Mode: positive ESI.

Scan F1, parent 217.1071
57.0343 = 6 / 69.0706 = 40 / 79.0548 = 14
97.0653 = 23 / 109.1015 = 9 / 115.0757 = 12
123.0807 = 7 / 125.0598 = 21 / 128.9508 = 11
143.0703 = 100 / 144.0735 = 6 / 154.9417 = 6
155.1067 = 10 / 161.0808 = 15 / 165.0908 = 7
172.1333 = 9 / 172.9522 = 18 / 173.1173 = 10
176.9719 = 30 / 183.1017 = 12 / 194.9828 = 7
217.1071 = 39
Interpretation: Ion formula C10H17O5+; adduct and structure open. (p = 0.98). It comes off at 131 s.
Peaks:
  57.0343 C3H5O+
  69.0706 C5H9+
  79.0548 C6H7+
  97.0653 C6H9O+
  109.1015 C8H13+
  115.0757 C6H11O2+
  123.0807 C8H11O+ (C2H6O4 lost)
  125.0598 C7H9O2+ (C3H8O3 lost)
  143.0703 C7H11O3+ (C3H6O2 lost)
  155.1067 C9H15O2+ (CH2O3 lost)
  161.0808 C7H13O4+ (C3H4O lost)
  173.1173 C9H17O3+ (CO2 lost)
  217.1071 precursor

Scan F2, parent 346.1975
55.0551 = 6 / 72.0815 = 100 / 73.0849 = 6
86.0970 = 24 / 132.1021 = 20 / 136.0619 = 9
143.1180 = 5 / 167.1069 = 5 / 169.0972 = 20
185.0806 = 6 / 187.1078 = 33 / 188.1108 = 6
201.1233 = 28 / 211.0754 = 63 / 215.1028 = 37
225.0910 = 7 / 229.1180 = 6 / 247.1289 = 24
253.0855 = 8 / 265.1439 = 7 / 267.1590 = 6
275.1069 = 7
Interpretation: Likely formula C15H27N3O6 ([M+H]+, ion C15H28N3O6+). Class: Polypeptides. (p = 0.99). It comes off at 137 s.
Peaks:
  55.0551 C4H7+
  72.0815 C4H10N+
  86.0970 C5H12N+
  132.1021 C6H14NO2+
  143.1180 C7H15N2O+
  167.1069 C10H15O2+
  169.0972 C8H13N2O2+
  185.0806 C9H13O4+
  187.1078 C8H15N2O3+
  201.1233 C9H17N2O3+
  215.1028 C9H15N2O4+
  229.1180 C10H17N2O4+
  247.1289 C10H19N2O5+ (C5H9NO lost)

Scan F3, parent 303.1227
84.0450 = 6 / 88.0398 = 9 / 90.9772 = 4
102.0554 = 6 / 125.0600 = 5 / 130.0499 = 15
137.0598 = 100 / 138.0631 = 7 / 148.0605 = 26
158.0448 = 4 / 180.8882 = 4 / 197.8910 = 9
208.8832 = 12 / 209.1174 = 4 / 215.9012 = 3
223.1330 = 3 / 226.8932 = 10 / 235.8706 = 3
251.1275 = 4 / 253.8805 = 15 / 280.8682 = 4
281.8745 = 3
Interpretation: Likely formula C17H18O5 ([M+H]+, ion C17H19O5+). (p = 0.93). It comes off at 122 s.
Peaks:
  125.0600 C7H9O2+
  137.0598 C8H9O2+

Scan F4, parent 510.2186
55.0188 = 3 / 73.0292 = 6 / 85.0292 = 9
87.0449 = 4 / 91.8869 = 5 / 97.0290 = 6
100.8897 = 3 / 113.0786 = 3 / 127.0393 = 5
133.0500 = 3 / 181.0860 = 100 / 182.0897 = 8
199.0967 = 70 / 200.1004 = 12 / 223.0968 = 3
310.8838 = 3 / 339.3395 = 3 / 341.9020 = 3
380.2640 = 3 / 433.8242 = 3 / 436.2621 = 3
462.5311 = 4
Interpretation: Likely formula C21H32O13 ([M+NH4]+, ion C21H36NO13+). (p = 0.93). It comes off at 87 s.
Peaks:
  73.0292 C3H5O2+
  85.0292 C4H5O2+
  87.0449 C4H7O2+
  97.0290 C5H5O2+
  127.0393 C6H7O3+
  181.0860 C10H13O3+
  199.0967 C10H15O4+

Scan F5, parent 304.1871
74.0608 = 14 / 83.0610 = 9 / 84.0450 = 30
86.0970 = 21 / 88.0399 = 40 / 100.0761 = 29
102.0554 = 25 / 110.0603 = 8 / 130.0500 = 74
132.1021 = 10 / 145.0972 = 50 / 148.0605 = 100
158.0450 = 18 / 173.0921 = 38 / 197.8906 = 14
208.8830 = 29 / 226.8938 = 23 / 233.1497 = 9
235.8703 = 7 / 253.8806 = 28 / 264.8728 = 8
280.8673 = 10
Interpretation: Likely formula C13H25N3O5 ([M+H]+, ion C13H26N3O5+). (p = 0.94). It comes off at 67 s.
Possible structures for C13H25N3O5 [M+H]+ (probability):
  Ala-Thr-Leu, CC(C)CC(NC(=O)C(NC(=O)C(C)N)C(C)O)C(=O)O (26%)
  Ala-Thr-Ile, CCC(C)C(NC(=O)C(NC(=O)C(C)N)C(C)O)C(=O)O (7%)
  other (67%)
Peaks:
  74.0608 C3H8NO+
  83.0610 C4H7N2+
  84.0450 C4H6NO+
  86.0970 C5H12N+
  88.0399 C3H6NO2+
  100.0761 C5H10NO+
  102.0554 C4H8NO2+
  110.0603 C6H8NO+
  130.0500 C5H8NO3+
  132.1021 C6H14NO2+
  145.0972 C6H13N2O2+
  148.0605 C5H10NO4+
  158.0450 C6H8NO4+
  173.0921 C7H13N2O3+
  233.1497 C10H21N2O4+ (C3H5NO lost)

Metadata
Species: Homo sapiens
Mass spectrometer: Q Exactive
Study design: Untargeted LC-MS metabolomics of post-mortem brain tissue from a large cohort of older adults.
Material: brain tissue
Title: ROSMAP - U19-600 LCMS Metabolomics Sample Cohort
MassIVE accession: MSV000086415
